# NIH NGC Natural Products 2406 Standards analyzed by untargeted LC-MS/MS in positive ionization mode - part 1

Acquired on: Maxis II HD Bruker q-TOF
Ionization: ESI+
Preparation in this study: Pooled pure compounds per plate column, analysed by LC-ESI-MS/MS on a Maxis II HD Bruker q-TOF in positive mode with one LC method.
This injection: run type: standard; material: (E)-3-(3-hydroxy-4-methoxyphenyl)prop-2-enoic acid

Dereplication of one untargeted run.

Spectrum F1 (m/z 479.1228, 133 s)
[85.027,4] C4H5O2+
[301.035,4] C15H9O7+
[318.038,21]
[333.062,100] C16H13O8+
[334.065,14]
ID: Composition C22H23O12+; not identified further. Class: Flavonoids.

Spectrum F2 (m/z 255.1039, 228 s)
[115.054,23] C9H7+
[127.055,14] C10H7+
[128.062,21]
[129.070,24] C10H9+
[141.070,8] C11H9+
[145.067,5]
[147.044,4] C9H7O2+
[155.052,29]
[157.066,18] C11H9O+ (C5H6O2 lost)
[171.045,80] C11H7O2+ (C5H8O lost)
[172.049,8]
[183.083,4]
[185.061,13] C12H9O2+ (C4H6O lost)
[199.038,100] C12H7O3+ (C4H8 lost)
[200.043,7]
[213.056,51] C13H9O3+ (C3H6 lost)
[214.057,5]
[255.107,8]
ID: [M+H]+ of C16H14O3: 3-(alpha,alpha-dimethylallyl)psoralen, C=CC(C)(C)c1cc2cc3ccoc3cc2oc1=O. Class: Coumarins and derivatives.
Candidates for C16H14O3 [M+H]+, with the chance of each: 3-(alpha,alpha-dimethylallyl)psoralen, C=CC(C)(C)c1cc2cc3ccoc3cc2oc1=O 1.00 | other 0.00

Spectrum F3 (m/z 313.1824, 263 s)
[121.063,6] C8H9O+
[129.071,4] C10H9+
[135.044,29] C8H7O2+
[141.068,8] C11H9+
[142.076,34]
[143.081,10]
[157.102,14] C12H13+
[177.053,11] C10H9O3+
[189.054,30] C11H9O3+
[201.092,11] C13H13O2+
[203.070,29] C12H11O3+
[215.070,8] C13H11O3+ (C7H14 lost)
[229.085,100] C14H13O3+ (C6H12 lost)
[230.089,10]
[231.096,6]
[243.099,4] C15H15O3+ (C5H10 lost)
[245.119,4] C15H17O3+ (C5H8 lost)
[257.117,4] C16H17O3+ (C4H8 lost)
[313.181,19] C20H25O3+ precursor
ID: Ion C20H25O3+, likely [M+H]+ of C20H24O3; structure open.
Candidates for C20H24O3 [M+H]+, with the chance of each: CC(C)=CCCC1(C)c2c(c3c(C)cccc3oc2=O)OC1C 0.27 | C=CC1(C)CC(CC(C)C)Oc2c1c(=O)oc1cccc(C)c21 (in silico) 0.03 | other 0.70

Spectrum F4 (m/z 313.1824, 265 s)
[95.086,12] C7H11+
[121.065,10] C8H9O+
[129.071,11] C10H9+
[135.044,62] C8H7O2+
[136.048,13]
[141.069,17] C11H9+
[142.078,54]
[143.084,7]
[157.101,24] C12H13+
[177.055,50] C10H9O3+
[178.059,8]
[189.054,46] C11H9O3+
[201.092,12] C13H13O2+
[203.070,84] C12H11O3+
[204.074,13]
[215.072,12] C13H11O3+ (C7H14 lost)
[229.087,100] C14H13O3+ (C6H12 lost)
[230.086,7]
[231.103,17] C14H15O3+ (C6H10 lost)
[245.118,11] C15H17O3+ (C5H8 lost)
[257.117,8] C16H17O3+ (C4H8 lost)
[313.182,24] C20H25O3+ precursor
ID: Ion C20H25O3+, likely [M+H]+ of C20H24O3; structure open.
Candidates for C20H24O3 [M+H]+, with the chance of each: CC(C)=CCCC1(C)c2c(c3c(C)cccc3oc2=O)OC1C 0.27 | C=CC1(C)CC(CC(C)C)Oc2c1c(=O)oc1cccc(C)c21 (in silico) 0.03 | other 0.70

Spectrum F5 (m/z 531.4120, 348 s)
[71.083,12]
[73.027,6] C3H5O2+
[77.004,13] C2H5OS+
[105.001,100] C3H5O2S+
[167.189,7]
[169.195,5] C12H25+
[273.189,9] C15H29O2S+
[291.202,5] C15H31O3S+
[345.210,37] C18H33O4S+
[531.407,30] C30H59O5S+ precursor
ID: Ion C30H59O5S+, likely [M+H]+ of C30H58O5S; structure open. Class: Carboxylic acids and derivatives.
Candidates for C30H58O5S [M+H]+, with the chance of each: Didodecyl 3,3'-sulphinylbispropionate, CCCCCCCCCCCCOC(=O)CC[S+]([O-])CCC(=O)OCCCCCCCCCCCC 0.44 | CCCCCCCCCCCCOC(=O)CCSCCC(=O)OCCCCCCC(O)CCCCC 0.04 | CCCCCCCCCCCCOC(=O)CCSCC(O)C(=O)OCCCCCCCCCCCC 0.03 | CCCCCCCCCCCCOC(=O)CCSCCC(=O)OCCCCCCCCCCCCO (in silico) 0.03 | other 0.46

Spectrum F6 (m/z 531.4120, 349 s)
[72.074,11]
[73.025,14]
[82.945,6]
[97.103,6] C7H13+
[105.000,100] C3H5O2S+
[115.965,6]
[159.010,11] C6H7O3S+
[345.207,26] C18H33O4S+
[346.209,5]
ID: Ion C30H59O5S+, likely [M+H]+ of C30H58O5S; structure open. Class: Carboxylic acids and derivatives.
Candidates for C30H58O5S [M+H]+, with the chance of each: Didodecyl 3,3'-sulphinylbispropionate, CCCCCCCCCCCCOC(=O)CC[S+]([O-])CCC(=O)OCCCCCCCCCCCC 0.30 | CCCCCCCCCCCCOC(=O)CCSCCC(=O)OCCCCCCC(O)CCCCC 0.04 | CCCCCCCCCCCCOC(=O)CCSCC(O)C(=O)OCCCCCCCCCCCC 0.03 | CCCCCCCCCCCCOC(=O)CCSCCC(=O)OCCCCCCCCCCCCO (in silico) 0.03 | other 0.60
